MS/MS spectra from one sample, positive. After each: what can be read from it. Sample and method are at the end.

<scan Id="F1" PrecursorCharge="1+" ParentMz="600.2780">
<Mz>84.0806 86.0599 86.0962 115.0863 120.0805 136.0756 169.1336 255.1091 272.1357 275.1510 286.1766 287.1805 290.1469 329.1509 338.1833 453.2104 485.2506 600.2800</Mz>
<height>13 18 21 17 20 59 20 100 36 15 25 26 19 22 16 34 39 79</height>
<assignment>"C5H10N+" "C4H8NO+" "C5H12N+" "C5H11N2O+" "C8H10N+" "C8H10NO+" "C9H17N2O+" "C10H15N4O4+" "C10H18N5O4+" "C14H19N4O2+" "" "C22H23+" "C10H20N5O5+" "" "C15H24N5O4+" "C19H29N6O7+" "C24H33N6O5+" "C28H38N7O8+ precursor"</assignment>
</scan>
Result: Likely formula C28H37N7O8 ([M+H]+, ion C28H38N7O8+). Likely class: Polypeptides. Retention time: 3.2 min.
Candidates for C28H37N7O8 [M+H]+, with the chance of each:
- N=C(N)NCCCC(NC(=O)C(N)CC(=O)O)C(=O)NC(Cc1ccc(O)cc1)C(=O)NC(Cc1ccccc1)C(=O)O (in silico) 24%
- something else 76%

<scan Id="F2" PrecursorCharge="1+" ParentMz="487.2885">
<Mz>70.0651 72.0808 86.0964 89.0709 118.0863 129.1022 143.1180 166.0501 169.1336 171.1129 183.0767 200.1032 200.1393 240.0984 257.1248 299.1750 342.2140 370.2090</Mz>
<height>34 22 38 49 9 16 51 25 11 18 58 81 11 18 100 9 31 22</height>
<assignment>"C4H8N+" "C4H10N+" "C5H12N+" "C3H9N2O+" "C5H12NO2+" "C6H13N2O+" "C7H15N2O+" "C8H8NO3+" "C9H17N2O+" "C8H15N2O2+" "C8H11N2O3+" "C8H14N3O3+" "C9H18N3O2+" "C10H14N3O4+" "C10H17N4O4+" "C18H23N2O2+" "C15H28N5O4+" "C16H28N5O5+"</assignment>
</scan>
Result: Likely formula C21H38N6O7 ([M+H]+, ion C21H39N6O7+). Retention time: 3.2 min.
Candidates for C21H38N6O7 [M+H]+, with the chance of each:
- CCC(C)C(NC(=O)CNC(=O)C(CCC(N)=O)NC(=O)C(C)N)C(=O)NC(C(=O)O)C(C)C (in silico) 7%
- CC(C)CC(NC(=O)CNC(=O)C(CCC(N)=O)NC(=O)C(C)N)C(=O)NC(C(=O)O)C(C)C (in silico) 3%
- something else 90%

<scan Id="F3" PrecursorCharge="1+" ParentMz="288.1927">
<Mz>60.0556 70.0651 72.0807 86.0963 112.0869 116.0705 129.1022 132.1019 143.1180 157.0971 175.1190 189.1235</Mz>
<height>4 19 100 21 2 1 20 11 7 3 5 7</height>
<assignment>"" "C4H8N+" "C4H10N+" "C5H12N+" "" "" "C6H13N2O+" "C6H14NO2+" "C7H15N2O+" "" "" "C8H17N2O3+ loss of C5H9NO"</assignment>
</scan>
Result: Likely formula C13H25N3O4 ([M+H]+, ion C13H26N3O4+). Likely class: Polypeptides. Retention time: 3.2 min.
Candidates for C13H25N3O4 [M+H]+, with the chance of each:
- Val-Gly-Ile, CCC(C)C(NC(=O)CNC(=O)C(N)C(C)C)C(=O)O 36%
- Val-Gly-Leu, CC(C)CC(NC(=O)CNC(=O)C(N)C(C)C)C(=O)O 9%
- something else 55%

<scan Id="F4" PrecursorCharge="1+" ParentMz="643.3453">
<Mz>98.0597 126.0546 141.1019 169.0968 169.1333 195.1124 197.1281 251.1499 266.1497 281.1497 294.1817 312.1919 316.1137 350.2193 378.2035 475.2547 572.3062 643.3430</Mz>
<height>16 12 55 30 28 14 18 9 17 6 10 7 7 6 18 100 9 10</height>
<assignment>"C5H8NO+" "C6H8NO2+" "C7H13N2O+" "C8H13N2O2+" "C9H17N2O+" "C10H15N2O2+" "C10H17N2O2+" "" "C13H20N3O3+" "C14H21N2O4+" "C15H24N3O3+" "C15H26N3O4+" "C12H18N3O7+" "C17H28N5O3+" "C19H28N3O5+" "C24H35N4O6+" "C29H42N5O7+ loss of C3H5NO" "C32H47N6O8+ precursor"</assignment>
</scan>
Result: Likely formula C32H46N6O8 ([M+H]+, ion C32H47N6O8+). Likely class: Polypeptides. Retention time: 3.2 min.
Candidates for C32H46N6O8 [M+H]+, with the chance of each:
- CC(N)C(=O)N1CCCC1C(=O)N1CCCC1C(=O)N1CCCC1C(=O)NC(C(=O)NC(Cc1ccc(O)cc1)C(=O)O)C(C)C (in silico) 10%
- something else 90%

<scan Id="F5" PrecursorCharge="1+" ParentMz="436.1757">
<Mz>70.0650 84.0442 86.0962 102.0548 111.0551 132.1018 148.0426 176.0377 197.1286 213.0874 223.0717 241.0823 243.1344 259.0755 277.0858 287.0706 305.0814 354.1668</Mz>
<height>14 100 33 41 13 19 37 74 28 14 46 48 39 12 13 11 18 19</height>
<assignment>"C4H8N+" "C4H6NO+" "C5H12N+" "C4H8NO2+" "C5H7N2O+" "C6H14NO2+" "C5H10NO2S+" "C6H10NO3S+" "C10H17N2O2+" "C9H13N2O4+" "C10H11N2O4+" "C10H13N2O5+" "C11H19N2O4+" "C10H15N2O4S+" "C10H17N2O5S+" "C11H15N2O5S+" "C11H17N2O6S+" "C16H24N3O6+ loss of CH6O2S"</assignment>
</scan>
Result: Likely formula C17H29N3O8S ([M+H]+, ion C17H30N3O8S+). Likely class: Polypeptides. Retention time: 3.2 min.

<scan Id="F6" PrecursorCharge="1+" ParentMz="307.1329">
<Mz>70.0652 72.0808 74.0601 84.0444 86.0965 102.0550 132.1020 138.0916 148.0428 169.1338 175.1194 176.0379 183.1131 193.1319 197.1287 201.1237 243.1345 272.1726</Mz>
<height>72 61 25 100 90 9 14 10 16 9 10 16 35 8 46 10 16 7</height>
<assignment>"C4H8N+" "C4H10N+" "C3H8NO+" "C4H6NO+" "C5H12N+" "C4H8NO2+" "C6H14NO2+" "C8H12NO+" "C5H10NO2S+" "C9H17N2O+" "" "C6H10NO3S+" "C9H15N2O2+" "" "C10H17N2O2+" "C9H17N2O3+" "C11H19N2O4+ loss of CH4OS" ""</assignment>
</scan>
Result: Likely formula C12H22N2O5S ([M+H]+, ion C12H23N2O5S+). Likely class: Carboxylic acids and derivatives. Retention time: 3.3 min.

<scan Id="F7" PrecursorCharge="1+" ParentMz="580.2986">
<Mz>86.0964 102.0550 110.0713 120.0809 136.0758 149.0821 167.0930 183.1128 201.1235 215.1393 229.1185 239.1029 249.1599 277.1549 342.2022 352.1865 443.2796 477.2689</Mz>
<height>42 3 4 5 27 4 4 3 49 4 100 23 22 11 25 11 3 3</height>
<assignment>"C5H12N+" "" "" "C8H10N+" "C8H10NO+" "C7H9N4+" "" "" "C9H17N2O3+" "" "C10H17N2O4+" "C11H15N2O4+" "C14H21N2O2+" "C15H21N2O3+" "C16H28N3O5+" "C17H26N3O5+" "" ""</assignment>
</scan>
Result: Likely formula C27H41N5O9 ([M+H]+, ion C27H42N5O9+). Likely class: Polypeptides. Retention time: 3.3 min.

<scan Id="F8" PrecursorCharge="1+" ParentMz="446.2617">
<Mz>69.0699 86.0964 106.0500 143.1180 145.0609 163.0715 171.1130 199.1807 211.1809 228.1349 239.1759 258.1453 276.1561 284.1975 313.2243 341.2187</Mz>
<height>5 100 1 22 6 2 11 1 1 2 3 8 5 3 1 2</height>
<assignment>"C5H9+" "C5H12N+" "" "C7H15N2O+" "C5H9N2O3+" "" "C8H15N2O2+" "" "" "" "" "C11H20N3O4+" "C11H22N3O5+" "" "" ""</assignment>
</scan>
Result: Likely formula C19H35N5O7 ([M+H]+, ion C19H36N5O7+). Likely class: Polypeptides. Retention time: 3.4 min.

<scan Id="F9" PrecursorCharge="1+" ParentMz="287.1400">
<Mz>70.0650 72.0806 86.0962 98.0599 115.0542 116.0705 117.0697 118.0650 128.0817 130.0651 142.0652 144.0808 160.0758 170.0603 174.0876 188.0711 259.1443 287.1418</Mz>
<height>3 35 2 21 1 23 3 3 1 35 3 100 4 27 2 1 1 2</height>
<assignment>"" "C4H10N+" "" "C5H8NO+" "" "C5H10NO2+" "" "" "" "C9H8N+" "" "C10H10N+" "" "C11H8NO+" "" "" "" "C16H19N2O3+ precursor"</assignment>
</scan>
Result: Ion formula C16H19N2O3+; adduct and structure open. Likely class: Carboxylic acids and derivatives. Retention time: 3.4 min.

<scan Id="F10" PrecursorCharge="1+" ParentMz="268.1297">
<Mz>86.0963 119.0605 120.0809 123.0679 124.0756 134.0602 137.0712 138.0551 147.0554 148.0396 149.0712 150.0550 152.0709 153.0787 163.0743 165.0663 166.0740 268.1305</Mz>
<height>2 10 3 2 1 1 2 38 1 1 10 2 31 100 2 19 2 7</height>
<assignment>"" "C7H7N2+" "" "" "" "" "" "C7H8NO2+" "" "" "C8H9N2O+" "" "C8H10NO2+" "C8H11NO2+•" "" "C8H9N2O2+" "" "C12H18N3O4+ precursor"</assignment>
</scan>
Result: Likely formula C12H17N3O4 ([M+H]+, ion C12H18N3O4+). Retention time: 3.4 min.

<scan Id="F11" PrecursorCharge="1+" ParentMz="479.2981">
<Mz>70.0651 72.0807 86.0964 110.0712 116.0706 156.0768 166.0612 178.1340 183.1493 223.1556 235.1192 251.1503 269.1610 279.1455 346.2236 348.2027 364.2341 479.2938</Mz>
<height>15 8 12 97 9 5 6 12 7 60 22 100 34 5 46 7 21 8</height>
<assignment>"C4H8N+" "C4H10N+" "C5H12N+" "C5H8N3+" "C5H10NO2+" "C6H10N3O2+" "C7H8N3O2+" "C10H16N3+" "C10H19N2O+" "C11H19N4O+" "C11H15N4O2+" "C12H19N4O2+" "C12H21N4O3+" "C13H19N4O3+" "C18H28N5O2+" "C17H26N5O3+" "C18H30N5O3+" "C23H39N6O5+ precursor"</assignment>
</scan>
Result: Likely formula C23H38N6O5 ([M+H]+, ion C23H39N6O5+). Likely class: Polypeptides. Retention time: 3.4 min.
Candidates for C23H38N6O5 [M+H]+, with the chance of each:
- CC(C)CC(NC(=O)C(N)Cc1cnc[nH]1)C(=O)NC(CC(C)C)C(=O)N1CCCC1C(=O)O (in silico) 8%
- CC(C)CC(N)C(=O)NC(Cc1cnc[nH]1)C(=O)NC(CC(C)C)C(=O)N1CCCC1C(=O)O (in silico) 5%
- something else 87%

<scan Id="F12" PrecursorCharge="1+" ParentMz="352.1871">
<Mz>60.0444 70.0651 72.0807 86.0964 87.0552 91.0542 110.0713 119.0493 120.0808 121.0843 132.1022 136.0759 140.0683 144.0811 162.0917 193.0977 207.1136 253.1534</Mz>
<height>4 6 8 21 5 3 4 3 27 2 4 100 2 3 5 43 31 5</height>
<assignment>"" "C4H8N+" "C4H10N+" "C5H12N+" "C3H7N2O+" "" "" "" "C8H10N+" "" "C6H14NO2+" "C8H10NO+" "" "" "C10H12NO+" "C10H13N2O2+" "C11H15N2O2+" ""</assignment>
</scan>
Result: Likely formula C17H25N3O5 ([M+H]+, ion C17H26N3O5+). Retention time: 3.4 min.

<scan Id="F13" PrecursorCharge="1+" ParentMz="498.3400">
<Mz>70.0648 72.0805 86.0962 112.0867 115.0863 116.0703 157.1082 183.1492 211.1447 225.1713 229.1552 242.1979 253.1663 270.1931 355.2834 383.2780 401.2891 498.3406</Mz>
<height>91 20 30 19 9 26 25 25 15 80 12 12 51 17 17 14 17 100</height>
<assignment>"C4H8N+" "C4H10N+" "C5H12N+" "C5H10N3+" "C5H11N2O+" "C5H10NO2+" "C6H13N4O+" "C10H19N2O+" "C11H19N2O2+" "C11H21N4O+" "C11H21N2O3+" "C11H24N5O+" "C12H21N4O2+" "C12H24N5O2+" "" "" "" "C23H44N7O5+ precursor"</assignment>
</scan>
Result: Likely formula C23H43N7O5 ([M+H]+, ion C23H44N7O5+). Likely class: Polypeptides. Retention time: 3.5 min.

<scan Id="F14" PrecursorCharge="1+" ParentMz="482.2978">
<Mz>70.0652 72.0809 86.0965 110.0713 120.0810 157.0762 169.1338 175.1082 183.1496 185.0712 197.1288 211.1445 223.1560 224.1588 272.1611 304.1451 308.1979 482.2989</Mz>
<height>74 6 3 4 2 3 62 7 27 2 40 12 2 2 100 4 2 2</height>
<assignment>"C4H8N+" "C4H10N+" "" "" "" "" "C9H17N2O+" "C7H15N2O3+" "C10H19N2O+" "" "C10H17N2O2+" "C11H19N2O2+" "" "" "C12H22N3O4+" "" "" "C23H40N5O6+ precursor"</assignment>
</scan>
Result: Likely formula C23H39N5O6 ([M+H]+, ion C23H40N5O6+). Likely class: Polypeptides. Retention time: 3.5 min.

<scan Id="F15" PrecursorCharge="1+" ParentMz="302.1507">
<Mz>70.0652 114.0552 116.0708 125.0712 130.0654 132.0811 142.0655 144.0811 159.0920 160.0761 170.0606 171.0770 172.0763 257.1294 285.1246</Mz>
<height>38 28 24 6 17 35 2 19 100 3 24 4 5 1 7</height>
<assignment>"" "" "" "" "" "C9H10N+" "" "C10H10N+" "C10H11N2+" "" "C11H8NO+" "" "" "C15H17N2O2+ loss of CH3NO" ""</assignment>
</scan>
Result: Level 3: C16H19N3O3 | [M+H]+ | trp-pro or isomer | NC(Cc1c[nH]c2ccccc12)C(=O)N1CCCC1C(=O)O. Belongs to Organic acids and derivatives > Carboxylic acids and derivatives. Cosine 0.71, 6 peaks. Retention time: 3.5 min.

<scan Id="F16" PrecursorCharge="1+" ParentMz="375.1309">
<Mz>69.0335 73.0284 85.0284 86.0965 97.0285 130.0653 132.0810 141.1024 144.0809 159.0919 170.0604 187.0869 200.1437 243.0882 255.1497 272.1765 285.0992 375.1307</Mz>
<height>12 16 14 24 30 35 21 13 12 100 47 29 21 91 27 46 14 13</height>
<assignment>"C4H5O+" "C3H5O2+" "C4H5O2+" "C5H12N+" "C5H5O2+" "C9H8N+" "C9H10N+" "C7H13N2O+" "C10H10N+" "C10H11N2+" "C11H8NO+" "C11H11N2O+" "C14H18N+" "C12H11N4O2+" "C16H19N2O+" "" "C14H13N4O3+ loss of C3H6O3" "C17H19N4O6+ precursor"</assignment>
</scan>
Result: Likely formula C17H18N4O6 ([M+H]+, ion C17H19N4O6+). Likely class: Pteridines and derivatives. Retention time: 3.5 min.

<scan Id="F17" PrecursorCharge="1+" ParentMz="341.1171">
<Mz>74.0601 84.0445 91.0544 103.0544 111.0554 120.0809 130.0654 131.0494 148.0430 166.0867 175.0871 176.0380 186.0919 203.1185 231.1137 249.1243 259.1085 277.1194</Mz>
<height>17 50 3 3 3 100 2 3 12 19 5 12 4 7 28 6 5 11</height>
<assignment>"C3H8NO+" "C4H6NO+" "" "" "" "C8H10N+" "" "" "C5H10NO2S+" "C9H12NO2+" "C10H11N2O+" "C6H10NO3S+" "C12H12NO+" "C12H15N2O+" "C13H15N2O2+" "C13H17N2O3+ loss of C2H4O2S" "C14H15N2O3+ loss of CH6O2S" "C14H17N2O4+ loss of CH4OS"</assignment>
</scan>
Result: Likely formula C15H20N2O5S ([M+H]+, ion C15H21N2O5S+). Likely class: Carboxylic acids and derivatives. Retention time: 3.6 min.
Candidates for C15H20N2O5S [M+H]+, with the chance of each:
- CS(=O)CCC(NC=O)C(=O)NC(Cc1ccccc1)C(=O)O (in silico) 21%
- something else 79%

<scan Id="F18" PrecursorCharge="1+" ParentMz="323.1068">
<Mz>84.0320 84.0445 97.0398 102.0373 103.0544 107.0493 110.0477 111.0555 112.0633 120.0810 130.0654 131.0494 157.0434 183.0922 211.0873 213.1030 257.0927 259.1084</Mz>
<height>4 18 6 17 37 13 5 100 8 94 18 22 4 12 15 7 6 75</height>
<assignment>"" "C4H6NO+" "C4H5N2O+" "C4H8NS+" "C8H7+" "C7H7O+" "" "C5H7N2O+" "" "C8H10N+" "C9H8N+" "C9H7O+" "C6H9N2OS+" "C12H11N2+" "C13H11N2O+" "C13H13N2O+" "C14H13N2O3+ loss of CH6OS" "C14H15N2O3+ loss of CH4OS"</assignment>
</scan>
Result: Tentative composition C15H19N2O4S+. Retention time: 3.6 min.

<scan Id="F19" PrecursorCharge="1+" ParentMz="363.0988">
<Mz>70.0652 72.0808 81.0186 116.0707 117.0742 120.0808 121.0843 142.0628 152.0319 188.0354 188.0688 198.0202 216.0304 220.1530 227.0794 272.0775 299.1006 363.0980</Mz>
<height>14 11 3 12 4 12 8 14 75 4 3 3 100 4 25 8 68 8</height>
<assignment>"C4H8N+" "C4H10N+" "" "C5H10NO2+" "" "C8H10N+" "" "C8H9NNa+" "C5H7NNaO3+" "C5H11NNaO3S+" "" "" "C6H11NNaO4S+" "" "C11H12N2NaO2+" "" "C14H16N2NaO4+ loss of CH4OS" "C15H20N2NaO5S+ precursor"</assignment>
</scan>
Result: Likely formula C15H20N2O5S ([M+Na]+, ion C15H20N2NaO5S+). Likely class: Carboxylic acids and derivatives. Another ion of the same compound would help confirm this. Retention time: 3.6 min.

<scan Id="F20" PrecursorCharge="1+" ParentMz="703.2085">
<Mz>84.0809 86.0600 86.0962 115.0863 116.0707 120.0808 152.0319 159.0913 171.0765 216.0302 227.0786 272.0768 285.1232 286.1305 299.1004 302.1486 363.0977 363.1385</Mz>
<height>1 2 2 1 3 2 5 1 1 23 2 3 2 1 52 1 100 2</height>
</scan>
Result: Likely formula C15H20N2O5S ([2M+Na]+, ion C30H40N4NaO10S2+). Likely class: Carboxylic acids and derivatives. Another ion of the same compound would help confirm this. Retention time: 3.6 min.

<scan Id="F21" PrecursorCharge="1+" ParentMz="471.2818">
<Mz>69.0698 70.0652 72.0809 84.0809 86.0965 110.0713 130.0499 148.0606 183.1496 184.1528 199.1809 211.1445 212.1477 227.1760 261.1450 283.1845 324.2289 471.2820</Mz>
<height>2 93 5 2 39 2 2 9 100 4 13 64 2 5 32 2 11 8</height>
<assignment>"" "C4H8N+" "C4H10N+" "" "C5H12N+" "" "" "C5H10NO4+" "C10H19N2O+" "" "C11H23N2O+" "C11H19N2O2+" "" "C12H23N2O2+" "C11H21N2O5+" "" "C17H30N3O3+" "C22H39N4O7+ precursor"</assignment>
</scan>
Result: Likely formula C22H38N4O7 ([M+H]+, ion C22H39N4O7+). Retention time: 3.6 min.

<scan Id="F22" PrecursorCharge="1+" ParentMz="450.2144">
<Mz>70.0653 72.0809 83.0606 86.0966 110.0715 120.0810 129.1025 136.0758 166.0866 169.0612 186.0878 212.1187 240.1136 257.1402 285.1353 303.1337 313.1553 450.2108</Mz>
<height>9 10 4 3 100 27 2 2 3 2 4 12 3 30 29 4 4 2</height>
<assignment>"C4H8N+" "C4H10N+" "" "" "C5H8N3+" "C8H10N+" "" "" "" "" "" "C13H14N3+" "" "C14H17N4O+" "C15H17N4O2+" "C16H19N2O4+" "C18H21N2O3+" "C24H28N5O4+ precursor"</assignment>
</scan>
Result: Likely formula C24H27N5O4 ([M+H]+, ion C24H28N5O4+). Likely class: Polypeptides. Retention time: 3.6 min.
Candidates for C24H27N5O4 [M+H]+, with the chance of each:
- NC(Cc1cnc[nH]1)C(=O)NC(Cc1ccccc1)C(=O)NC(Cc1ccccc1)C(=O)O 50%
- NC(Cc1ccccc1)C(=O)NC(Cc1cnc[nH]1)C(=O)NC(Cc1ccccc1)C(=O)O 7%
- something else 43%

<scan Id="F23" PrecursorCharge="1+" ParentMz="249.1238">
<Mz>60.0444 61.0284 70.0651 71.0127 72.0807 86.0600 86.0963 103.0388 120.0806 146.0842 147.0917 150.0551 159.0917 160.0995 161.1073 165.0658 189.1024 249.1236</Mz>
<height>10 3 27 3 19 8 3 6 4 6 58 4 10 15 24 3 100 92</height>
<assignment>"C2H6NO+" "" "C4H8N+" "" "C4H10N+" "C4H8NO+" "" "C4H7O3+" "" "" "C9H11N2+" "C8H8NO2+ loss of C5H9NO" "C10H11N2+ loss of C3H6O3" "C10H12N2+•" "C10H13N2+ loss of C3H4O3" "" "C11H13N2O+ loss of C2H4O2" "C13H17N2O3+ precursor"</assignment>
</scan>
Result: Likely formula C13H16N2O3 ([M+H]+, ion C13H17N2O3+). Likely class: Benzimidazoles. Retention time: 3.7 min.
Candidates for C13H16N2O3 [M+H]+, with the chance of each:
- COC(=O)C(O)Cn1cnc2cc(C)c(C)cc21 (in silico) 12%
- something else 88%

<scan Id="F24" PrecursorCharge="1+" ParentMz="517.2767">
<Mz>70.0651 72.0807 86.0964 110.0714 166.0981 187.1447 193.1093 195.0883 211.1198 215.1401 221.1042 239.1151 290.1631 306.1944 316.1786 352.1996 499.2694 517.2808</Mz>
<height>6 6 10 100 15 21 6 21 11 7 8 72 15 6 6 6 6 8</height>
<assignment>"C4H8N+" "C4H10N+" "C5H12N+" "C5H8N3+" "C8H12N3O+" "C9H19N2O2+" "C9H13N4O+" "C8H11N4O2+" "C9H15N4O2+" "C10H19N2O3+" "C10H13N4O2+" "C12H17NO4+•" "C16H22N2O3+•" "" "" "" "" "C25H37N6O6+ precursor"</assignment>
</scan>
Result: Likely formula C25H36N6O6 ([M+H]+, ion C25H37N6O6+). Likely class: Polypeptides. Retention time: 3.7 min.

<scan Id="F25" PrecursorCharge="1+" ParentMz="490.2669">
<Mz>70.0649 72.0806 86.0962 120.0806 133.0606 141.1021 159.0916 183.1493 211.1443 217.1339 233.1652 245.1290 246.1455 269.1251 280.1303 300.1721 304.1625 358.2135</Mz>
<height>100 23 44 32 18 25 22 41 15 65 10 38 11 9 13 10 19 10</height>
<assignment>"C4H8N+" "C4H10N+" "C5H12N+" "C8H10N+" "C4H9N2O3+" "C7H13N2O+" "C10H11N2+" "C10H19N2O+" "C11H19N2O2+" "C13H17N2O+" "C14H21N2O+" "C14H17N2O2+" "C10H20N3O4+" "C11H17N4O4+" "C13H18N3O4+" "" "C11H22N5O5+" "C20H28N3O3+"</assignment>
</scan>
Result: Likely formula C24H35N5O6 ([M+H]+, ion C24H36N5O6+). Retention time: 3.7 min.
Candidates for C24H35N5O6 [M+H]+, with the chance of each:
- CC(C)CC(N)C(=O)N1CCCC1C(=O)NC(Cc1ccccc1)C(=O)NC(CC(N)=O)C(=O)O (in silico) 9%
- CCC(C)C(N)C(=O)N1CCCC1C(=O)NC(Cc1ccccc1)C(=O)NC(CC(N)=O)C(=O)O (in silico) 6%
- something else 85%

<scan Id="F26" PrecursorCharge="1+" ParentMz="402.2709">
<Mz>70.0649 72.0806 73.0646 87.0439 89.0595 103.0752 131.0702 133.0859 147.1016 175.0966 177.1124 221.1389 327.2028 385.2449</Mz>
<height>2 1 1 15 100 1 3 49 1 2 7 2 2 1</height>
<assignment>"" "" "" "C4H7O2+" "C4H9O2+" "" "" "" "" "" "C8H17O4+" "" "" ""</assignment>
</scan>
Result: Likely formula C17H36O9 ([M+NH4]+, ion C17H40NO9+). Likely class: Organooxygen compounds. Retention time: 3.7 min.
Candidates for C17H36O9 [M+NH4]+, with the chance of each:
- COCCOCCOCCOCCOCCOCCOCCOCCO 23%
- OCCOCCOCCOCCCOCCOCCOCCOCCO (in silico) 6%
- OCCOCCOCCCOCCOCCOCCOCCOCCO (in silico) 3%
- something else 68%

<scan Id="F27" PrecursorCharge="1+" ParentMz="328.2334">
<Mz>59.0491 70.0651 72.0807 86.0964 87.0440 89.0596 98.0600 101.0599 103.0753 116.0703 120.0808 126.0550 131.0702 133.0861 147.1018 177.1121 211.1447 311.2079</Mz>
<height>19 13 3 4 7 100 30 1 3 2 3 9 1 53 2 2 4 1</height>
<assignment>"C3H7O+" "" "" "" "C4H7O2+" "C4H9O2+" "" "" "" "" "" "" "" "" "" "" "" ""</assignment>
</scan>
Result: Ion formula C14H34NO7+; adduct and structure open. Likely class: Organooxygen compounds. Retention time: 3.7 min.

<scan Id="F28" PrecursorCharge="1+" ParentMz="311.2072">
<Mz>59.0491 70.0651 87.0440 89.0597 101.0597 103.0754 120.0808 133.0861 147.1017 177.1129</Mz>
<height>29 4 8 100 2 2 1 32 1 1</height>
<assignment>"C3H7O+" "" "C4H7O2+" "C4H9O2+" "" "" "" "" "" ""</assignment>
</scan>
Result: Likely formula C14H30O7 ([M+H]+, ion C14H31O7+). Likely class: Organooxygen compounds. Retention time: 3.7 min.
Candidates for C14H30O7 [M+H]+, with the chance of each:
- CC(O)COC(C)COCCOCCOCCOCCO (in silico) 8%
- CC(CO)OCC(C)OCCOCCOCCOCCO (in silico) 7%
- CC(O)COCCOCCOCCOCCOCC(C)O (in silico) 3%
- something else 82%

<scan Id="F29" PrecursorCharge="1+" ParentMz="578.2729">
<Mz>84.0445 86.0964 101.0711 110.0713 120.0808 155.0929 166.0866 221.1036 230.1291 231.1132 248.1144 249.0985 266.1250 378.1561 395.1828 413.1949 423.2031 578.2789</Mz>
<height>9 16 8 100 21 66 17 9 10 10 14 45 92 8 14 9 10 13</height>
<assignment>"C4H6NO+" "C5H12N+" "C4H9N2O+" "C5H8N3+" "C8H10N+" "C6H11N4O+" "C9H12NO2+" "C10H13N4O2+" "C13H16N3O+" "C13H15N2O2+" "C11H14N5O2+" "C11H13N4O3+" "C11H16N5O3+" "C20H20N5O3+" "C20H23N6O3+" "" "C23H27N4O4+" "C29H36N7O6+ precursor"</assignment>
</scan>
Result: Likely formula C29H35N7O6 ([M+H]+, ion C29H36N7O6+). Likely class: Polypeptides. Retention time: 3.8 min.
Candidates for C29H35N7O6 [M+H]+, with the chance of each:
- NC(=O)CCC(NC(=O)C(N)Cc1cnc[nH]1)C(=O)NC(Cc1ccccc1)C(=O)NC(Cc1ccccc1)C(=O)O (in silico) 23%
- something else 77%

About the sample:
Sample origin: Burkholderia
MS platform: Orbitrap ID-X
Study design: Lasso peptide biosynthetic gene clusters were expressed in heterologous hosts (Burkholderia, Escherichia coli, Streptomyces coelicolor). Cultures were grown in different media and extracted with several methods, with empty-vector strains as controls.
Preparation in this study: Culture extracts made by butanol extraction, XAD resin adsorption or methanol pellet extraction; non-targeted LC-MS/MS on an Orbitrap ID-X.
Genotype: empty vector control
Extract: XAD resin
Method: Orbitrap ID-X LC-MS/MS
Dataset: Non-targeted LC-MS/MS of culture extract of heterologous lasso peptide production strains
